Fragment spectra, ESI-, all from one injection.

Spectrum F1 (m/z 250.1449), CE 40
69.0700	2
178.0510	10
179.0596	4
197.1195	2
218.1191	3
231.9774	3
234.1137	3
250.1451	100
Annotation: Likely formula C14H21NO3 ([M-H]-, ion C14H20NO3-). Estimated probability 0.92. Retention time: 340 s.
Peak assignments: 69.0700 C5H9- (loss of C9H11NO3); 178.0510 C9H8NO3- (loss of C5H12); 179.0596 C9H9NO3-•; 218.1191 C13H16NO2- (loss of CH4O); 234.1137 C13H16NO3- (loss of CH4); 250.1451 C14H20NO3- precursor

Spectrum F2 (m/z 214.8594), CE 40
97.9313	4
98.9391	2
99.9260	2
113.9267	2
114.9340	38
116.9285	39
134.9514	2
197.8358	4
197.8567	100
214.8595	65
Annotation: No confident match or formula. Retention time: 341 s.

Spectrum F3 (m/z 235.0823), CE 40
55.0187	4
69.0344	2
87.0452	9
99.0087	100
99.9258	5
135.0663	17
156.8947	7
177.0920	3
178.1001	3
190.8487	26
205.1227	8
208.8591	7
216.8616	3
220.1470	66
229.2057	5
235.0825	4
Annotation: Likely formula C9H16O7 ([M-H]-, ion C9H15O7-). Estimated probability 0.99. Retention time: 337 s.
Chance of each structure for C9H16O7 [M-H]-: O=C(O)CCC(=O)OCC(CO)(CO)CO 43%; other 57%
Peak assignments: 55.0187 C3H3O- (loss of C6H12O6); 87.0452 C4H7O2- (loss of C5H8O5); 99.0087 C4H3O3- (loss of C5H12O4); 135.0663 C5H11O4- (loss of C4H4O3); 235.0825 C9H15O7- precursor

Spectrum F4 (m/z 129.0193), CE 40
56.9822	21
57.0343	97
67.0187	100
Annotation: The ion is C5H5O4-. Estimated probability 1.00. Retention time: 336 s.
Peak assignments: 57.0343 C3H5O- (loss of C2O3); 67.0187 C4H3O- (loss of CH2O3)

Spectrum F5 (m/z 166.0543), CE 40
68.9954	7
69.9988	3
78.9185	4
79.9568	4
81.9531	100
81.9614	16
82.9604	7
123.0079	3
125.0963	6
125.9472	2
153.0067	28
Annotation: No confident match or formula. Retention time: 351 s.

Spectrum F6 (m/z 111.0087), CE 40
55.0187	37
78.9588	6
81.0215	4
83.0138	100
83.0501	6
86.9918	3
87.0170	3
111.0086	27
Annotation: Likely formula C5H4O3 ([M-H]-, ion C5H3O3-). Estimated probability 0.94. Retention time: 348 s.
Chance of each structure for C5H4O3 [M-H]-: 3-hydroxy-2H-pyran-2-one, O=c1occcc1O 30%; 5-hydroxyfuran-2-carbaldehyde, O=Cc1ccc(O)o1 11%; 3-hydroxyfuran-2-carbaldehyde, O=Cc1occc1O 6%; 5-hydroxypyran-2-one, O=c1ccc(O)co1 5%; 5-hydroxycyclopent-3-ene-1,2-dione, O=C1C=CC(O)C1=O (in silico) 3%; other 45%
Peak assignments: 55.0187 C3H3O- (loss of C2O2); 83.0138 C4H3O2- (loss of CO); 111.0086 C5H3O3- precursor

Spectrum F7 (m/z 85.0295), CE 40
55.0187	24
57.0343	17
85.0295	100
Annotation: Likely formula C4H6O2 ([M-H]-, ion C4H5O2-). Estimated probability 0.99. Retention time: 336 s.
Chance of each structure for C4H6O2 [M-H]-: Methacrylic acid, C=C(C)C(=O)O 9%; 1,4-Butynediol, OCC#CCO 9%; Crotonic acid, CC=CC(=O)O 9%; buta-2,3-diene-1,2-diol, C=C=C(O)CO 7%; Cyclopropane carboxylic acid, O=C(O)C1CC1 5%; other 61%
Peak assignments: 55.0187 C3H3O- (loss of CH2O); 57.0343 C3H5O- (loss of CO); 85.0295 C4H5O2- precursor

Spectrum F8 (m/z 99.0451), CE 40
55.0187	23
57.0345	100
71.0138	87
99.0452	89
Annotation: Likely formula C5H8O2 ([M-H]-, ion C5H7O2-). Estimated probability 0.97. Retention time: 350 s.
Chance of each structure for C5H8O2 [M-H]-: penta-1,4-diene-2,4-diol, C=C(O)CC(=C)O 13%; Cyclobutanecarboxylic acid, O=C(O)C1CCC1 13%; Allyl acetate, C=CCOC(C)=O 3%; other 71%
Peak assignments: 55.0187 C3H3O- (loss of C2H4O); 57.0345 C3H5O- (loss of C2H2O); 71.0138 C3H3O2- (loss of C2H4); 99.0452 C5H7O2- precursor

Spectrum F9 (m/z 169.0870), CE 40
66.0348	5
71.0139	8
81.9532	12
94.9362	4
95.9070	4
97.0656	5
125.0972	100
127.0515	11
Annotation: Likely formula C9H14O3 ([M-H]-, ion C9H13O3-). Estimated probability 0.95. Retention time: 349 s.
Chance of each structure for C9H14O3 [M-H]-: CC(=O)C1CC(C(=O)O)C1(C)C 7%; 2,2-dimethyl-4-oxocyclohexane-1-carboxylic acid, CC1(C)CC(=O)CCC1C(=O)O 7%; 3,3-dimethyl-4-oxocyclohexane-1-carboxylic acid, CC1(C)CC(C(=O)O)CCC1=O 5%; 2,2-dimethyl-5-oxocyclohexane-1-carboxylic acid, CC1(C)CCC(=O)CC1C(=O)O 4%; 1-methyl-2-oxabicyclo[2.2.2]octane-3-carboxylic acid, CC12CCC(CC1)C(C(=O)O)O2 3%; other 74%
Peak assignments: 71.0139 C3H3O2- (loss of C6H10O); 97.0656 C6H9O- (loss of C3H4O2); 125.0972 C8H13O- (loss of CO2)

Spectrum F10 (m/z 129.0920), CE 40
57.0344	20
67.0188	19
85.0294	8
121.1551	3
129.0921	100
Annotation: Likely formula C7H14O2 ([M-H]-, ion C7H13O2-). Likely class: Fatty Acyls. Estimated probability 0.98. Retention time: 340 s.
Peak assignments: 57.0344 C3H5O- (loss of C4H8O); 67.0188 C4H3O- (loss of C3H10O); 85.0294 C4H5O2- (loss of C3H8); 129.0921 C7H13O2- precursor

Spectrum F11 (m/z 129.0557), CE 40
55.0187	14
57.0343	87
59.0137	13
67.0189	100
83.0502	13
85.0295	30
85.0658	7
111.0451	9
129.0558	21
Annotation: The ion is C6H9O3-. Estimated probability 1.00. Retention time: 340 s.
Peak assignments: 55.0187 C3H3O- (loss of C3H6O2); 57.0343 C3H5O- (loss of C3H4O2); 59.0137 C2H3O2- (loss of C4H6O); 67.0189 C4H3O- (loss of C2H6O2); 83.0502 C5H7O- (loss of CH2O2); 85.0295 C4H5O2- (loss of C2H4O); 85.0658 C5H9O- (loss of CO2); 111.0451 C6H7O2- (loss of H2O); 129.0558 C6H9O3- precursor

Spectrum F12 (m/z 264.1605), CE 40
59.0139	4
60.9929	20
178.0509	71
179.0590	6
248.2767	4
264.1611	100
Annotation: Best ion formula, uncertain: C15H22NO3-. Estimated probability 0.89. Retention time: 347 s.
Peak assignments: 59.0139 C2H3O2-; 60.9929 CHO3-; 178.0509 C9H8NO3- (loss of C6H14); 264.1611 C15H22NO3- precursor

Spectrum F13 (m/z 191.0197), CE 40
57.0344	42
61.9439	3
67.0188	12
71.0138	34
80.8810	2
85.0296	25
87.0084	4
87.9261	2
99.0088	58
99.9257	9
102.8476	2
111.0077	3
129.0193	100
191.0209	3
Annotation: The ion is C6H7O7-. Estimated probability 0.98. Retention time: 348 s.
Chance of each structure for C6H8O7 [M-H]-: Citric acid, O=C(O)CC(O)(CC(=O)O)C(=O)O 43%; Isocitric acid, O=C(O)CC(C(=O)O)C(O)C(=O)O 6%; Glucaro-1,4-lactone, O=C1OC(C(O)C(=O)O)C(O)C1O 6%; other 45%
Peak assignments: 57.0344 C3H5O- (loss of C3H2O6); 67.0188 C4H3O- (loss of C2H4O6); 71.0138 C3H3O2- (loss of C3H4O5); 85.0296 C4H5O2- (loss of C2H2O5); 87.0084 C3H3O3- (loss of C3H4O4); 99.0088 C4H3O3- (loss of C2H4O4); 129.0193 C5H5O4- (loss of CH2O3); 191.0209 C6H7O7- precursor

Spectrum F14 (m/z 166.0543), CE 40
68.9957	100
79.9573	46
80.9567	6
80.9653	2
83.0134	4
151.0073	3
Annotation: Not annotated. Retention time: 340 s.

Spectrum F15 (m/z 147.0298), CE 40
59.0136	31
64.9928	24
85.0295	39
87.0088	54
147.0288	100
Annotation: The ion is C5H7O5-. Estimated probability 1.00. Retention time: 345 s.
Peak assignments: 59.0136 C2H3O2- (loss of C3H4O3); 85.0295 C4H5O2- (loss of CH2O3); 87.0088 C3H3O3- (loss of C2H4O2); 147.0288 C5H7O5- precursor

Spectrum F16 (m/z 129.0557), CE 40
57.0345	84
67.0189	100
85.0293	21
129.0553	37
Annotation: The ion is C6H9O3-. Estimated probability 1.00. Retention time: 351 s.
Peak assignments: 57.0345 C3H5O- (loss of C3H4O2); 67.0189 C4H3O- (loss of C2H6O2); 85.0293 C4H5O2- (loss of C2H4O); 129.0553 C6H9O3- precursor

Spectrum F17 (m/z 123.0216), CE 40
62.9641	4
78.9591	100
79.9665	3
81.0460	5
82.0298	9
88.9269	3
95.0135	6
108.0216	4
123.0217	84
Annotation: Likely formula C3H9O3P ([M-H]-, ion C3H8O3P-). Likely class: Organic phosphonic acids and derivatives. Estimated probability 0.97. Retention time: 342 s.
Chance of each structure for C3H9O3P [M-H]-: propylphosphonic acid, CCCP(=O)(O)O 28%; propan-2-ylphosphonic acid, CC(C)P(=O)(O)O 9%; other 63%
Peak assignments: 78.9591 O3P- (loss of C3H8); 123.0217 C3H8O3P- precursor

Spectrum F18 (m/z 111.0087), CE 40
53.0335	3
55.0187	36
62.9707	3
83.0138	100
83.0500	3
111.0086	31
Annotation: Likely formula C5H4O3 ([M-H]-, ion C5H3O3-). Estimated probability 0.98. Retention time: 337 s.
Chance of each structure for C5H4O3 [M-H]-: 2-hydroxyfuran-3-carbaldehyde, O=Cc1ccoc1O 7%; 4-hydroxyfuran-2-carbaldehyde, O=Cc1cc(O)co1 6%; 3-hydroxyfuran-2-carbaldehyde, O=Cc1occc1O 6%; 3-hydroxy-2H-pyran-2-one, O=c1occcc1O 6%; 5-hydroxycyclopent-3-ene-1,2-dione, O=C1C=CC(O)C1=O (in silico) 3%; other 72%
Peak assignments: 55.0187 C3H3O- (loss of C2O2); 83.0138 C4H3O2- (loss of CO); 111.0086 C5H3O3- precursor

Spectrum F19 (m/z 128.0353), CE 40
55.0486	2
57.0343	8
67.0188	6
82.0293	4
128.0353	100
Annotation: The ion is C5H6NO3-. Estimated probability 1.00. Retention time: 351 s.
Peak assignments: 57.0343 C3H5O- (loss of C2HNO2); 67.0188 C4H3O- (loss of CH3NO2); 82.0293 C4H4NO- (loss of CH2O2); 128.0353 C5H6NO3- precursor

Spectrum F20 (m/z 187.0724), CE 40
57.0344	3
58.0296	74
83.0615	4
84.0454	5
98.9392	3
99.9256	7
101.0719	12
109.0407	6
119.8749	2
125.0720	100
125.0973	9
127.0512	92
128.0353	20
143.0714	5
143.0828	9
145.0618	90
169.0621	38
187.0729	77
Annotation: Putatively Aceglutamide (C7H12N2O4, [M-H]-): CC(=O)NC(CCC(N)=O)C(=O)O Isomers are not excluded. Compound class: Carboxylic acids and derivatives. Retention time: 349 s.
Peak assignments: 58.0296 C2H4NO- (loss of C5H7NO3); 83.0615 C4H7N2- (loss of C3H4O4); 84.0454 C4H6NO- (loss of C3H5NO3); 101.0719 C4H9N2O- (loss of C3H2O3); 109.0407 C5H5N2O- (loss of C2H6O3); 125.0720 C6H9N2O- (loss of CH2O3); 127.0512 C5H7N2O2- (loss of C2H4O2); 128.0353 C5H6NO3- (loss of C2H5NO); 143.0828 C6H11N2O2- (loss of CO2); 145.0618 C5H9N2O3- (loss of C2H2O); 169.0621 C7H9N2O3- (loss of H2O); 187.0729 C7H11N2O4- precursor

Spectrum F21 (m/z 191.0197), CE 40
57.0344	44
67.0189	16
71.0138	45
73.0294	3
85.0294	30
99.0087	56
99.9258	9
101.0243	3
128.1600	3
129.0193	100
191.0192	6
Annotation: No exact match. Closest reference: Hydroxycitric acid lactone, O=C1CC(O)(C(=O)O)C(C(=O)O)O1 ([M-H]- 189.0041), shifted by +2.0157 (+H2). Ion C6H7O7-, neutral C6H8O7. Probably two more hydrogens (a reduced form); the site is not known. The formula is firmer than the structure. Retention time: 337 s.
Peak assignments: 57.0344 C3H5O- (loss of C3H2O6); 71.0138 C3H3O2- (loss of C3H4O5); 73.0294 C3H5O2- (loss of C3H2O5); 85.0294 C4H5O2- (loss of C2H2O5); 99.0087 C4H3O3- (loss of C2H4O4); 101.0243 C4H5O3- (loss of C2H2O4); 129.0193 C5H5O4- (loss of CH2O3); 191.0192 C6H7O7- precursor

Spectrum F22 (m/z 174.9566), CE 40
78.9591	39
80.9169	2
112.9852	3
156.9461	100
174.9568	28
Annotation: Likely formula CH6O6P2 ([M-H]-, ion CH5O6P2-). Likely class: Organic phosphonic acids and derivatives. Estimated probability 1.00. Retention time: 346 s.
Chance of each structure for CH6O6P2 [M-H]-: Medronic acid, O=P(O)(O)CP(=O)(O)O 50%; [hydroxy(hydroxymethyl)phosphoryl]phosphonic acid, O=P(O)(O)P(=O)(O)CO 5%; other 45%
Peak assignments: 78.9591 O3P- (loss of CH5O3P); 156.9461 CH3O5P2- (loss of H2O); 174.9568 CH5O6P2- precursor

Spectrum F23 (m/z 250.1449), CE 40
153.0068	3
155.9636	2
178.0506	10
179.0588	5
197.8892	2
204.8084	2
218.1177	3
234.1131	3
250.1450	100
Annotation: Likely formula C14H21NO3 ([M-H]-, ion C14H20NO3-). Estimated probability 0.91. Retention time: 351 s.
Peak assignments: 178.0506 C9H8NO3- (loss of C5H12); 179.0588 C9H9NO3-•; 218.1177 C13H16NO2- (loss of CH4O); 234.1131 C13H16NO3- (loss of CH4); 250.1450 C14H20NO3- precursor

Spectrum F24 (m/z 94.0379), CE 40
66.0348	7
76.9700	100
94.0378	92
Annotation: No annotation. Retention time: 351 s.

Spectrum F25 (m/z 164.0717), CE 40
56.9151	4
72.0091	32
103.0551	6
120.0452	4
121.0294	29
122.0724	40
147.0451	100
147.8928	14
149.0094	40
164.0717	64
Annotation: Best structure, with high confidence: Phenylalanine, NC(Cc1ccccc1)C(=O)O (C9H11NO2, [M-H]-). Likely class: Carboxylic acids and derivatives. Estimated probability 0.95. Retention time: 335 s.
Chance of each structure for C9H11NO2 [M-H]-: Phenylalanine, NC(Cc1ccccc1)C(=O)O 95%; other 5%
Peak assignments: 72.0091 C2H2NO2- (loss of C7H8); 103.0551 C8H7- (loss of CH3NO2); 120.0452 C7H6NO- (loss of C2H4O); 121.0294 C7H5O2- (loss of C2H5N); 147.0451 C9H7O2- (loss of NH3); 164.0717 C9H10NO2- precursor

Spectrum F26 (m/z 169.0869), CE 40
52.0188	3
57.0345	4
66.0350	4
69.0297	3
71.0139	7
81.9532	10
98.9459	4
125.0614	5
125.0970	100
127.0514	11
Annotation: Likely formula C9H14O3 ([M-H]-, ion C9H13O3-). Estimated probability 0.96. Retention time: 338 s.
Chance of each structure for C9H14O3 [M-H]-: CC(=O)C1CC(C(=O)O)C1(C)C 7%; 2,2-dimethyl-4-oxocyclohexane-1-carboxylic acid, CC1(C)CC(=O)CCC1C(=O)O 7%; 3,3-dimethyl-4-oxocyclohexane-1-carboxylic acid, CC1(C)CC(C(=O)O)CCC1=O 5%; 2,2-dimethyl-5-oxocyclohexane-1-carboxylic acid, CC1(C)CCC(=O)CC1C(=O)O 4%; 1-methyl-2-oxabicyclo[2.2.2]octane-3-carboxylic acid, CC12CCC(CC1)C(C(=O)O)O2 3%; other 74%
Peak assignments: 71.0139 C3H3O2- (loss of C6H10O); 125.0614 C7H9O2- (loss of C2H4O); 125.0970 C8H13O- (loss of CO2)

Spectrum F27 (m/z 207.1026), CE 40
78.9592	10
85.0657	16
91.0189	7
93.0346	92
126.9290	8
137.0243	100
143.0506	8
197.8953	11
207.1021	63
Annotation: Likely formula C12H16O3 ([M-H]-, ion C12H15O3-). Likely class: Benzene and substituted derivatives. Estimated probability 1.00. Retention time: 339 s.
Chance of each structure for C12H16O3 [M-H]-: Isoamyl salicylate, CC(C)CCOC(=O)c1ccccc1O 32%; Amyl salicylate, CCCCCOC(=O)c1ccccc1O 21%; 2-methylbutyl 2-hydroxybenzoate, CCC(C)COC(=O)c1ccccc1O 4%; other 43%
Peak assignments: 85.0657 C5H9O- (loss of C7H6O2); 93.0346 C6H5O- (loss of C6H10O2); 137.0243 C7H5O3- (loss of C5H10); 143.0506 C10H7O- (loss of C2H8O2); 207.1021 C12H15O3- precursor

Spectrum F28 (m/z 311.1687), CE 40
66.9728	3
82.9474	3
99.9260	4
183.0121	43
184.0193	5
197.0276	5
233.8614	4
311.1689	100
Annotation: Likely formula C17H28O3S ([M-H]-, ion C17H27O3S-). Likely class: Benzene and substituted derivatives. Estimated probability 0.96. Retention time: 333 s.
Chance of each structure for C17H28O3S [M-H]-: 4-undecan-3-ylbenzenesulfonic acid, CCCCCCCCC(CC)c1ccc(S(=O)(=O)O)cc1 13%; 4-undecan-6-ylbenzenesulfonic acid, CCCCCC(CCCCC)c1ccc(S(=O)(=O)O)cc1 11%; C11-LAS, CCCCCCC(CCCC)c1ccc(S(=O)(=O)O)cc1 7%; 4-undecan-2-ylbenzenesulfonic acid, CCCCCCCCCC(C)c1ccc(S(=O)(=O)O)cc1 7%; other 62%
Peak assignments: 183.0121 C8H7O3S- (loss of C9H20); 184.0193 C8H8O3S-•; 197.0276 C9H9O3S- (loss of C8H18); 311.1689 C17H27O3S- precursor

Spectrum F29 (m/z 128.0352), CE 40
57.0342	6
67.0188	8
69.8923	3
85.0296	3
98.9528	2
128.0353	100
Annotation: The ion is C5H6NO3-. Estimated probability 1.00. Retention time: 340 s.
Peak assignments: 57.0342 C3H5O- (loss of C2HNO2); 67.0188 C4H3O- (loss of CH3NO2); 85.0296 C4H5O2- (loss of HNCO); 128.0353 C5H6NO3- precursor

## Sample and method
MS platform: Thermo Q Exactive HF-X Orbitrap
Preparation in this study: Tissue (10 mg) extracted in 80% methanol with heavy-labelled internal standards; HILIC ZIC-pHILIC pH 9; Q Exactive HF-X, positive/negative polarity switching, full MS; pooled QC injected regularly.
Run type: pooled QC
Method: data-dependent MS/MS, negative mode
Sample: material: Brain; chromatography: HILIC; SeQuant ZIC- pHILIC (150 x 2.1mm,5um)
Dataset: Balancing brain metabolic states during sickness and recovery sleep
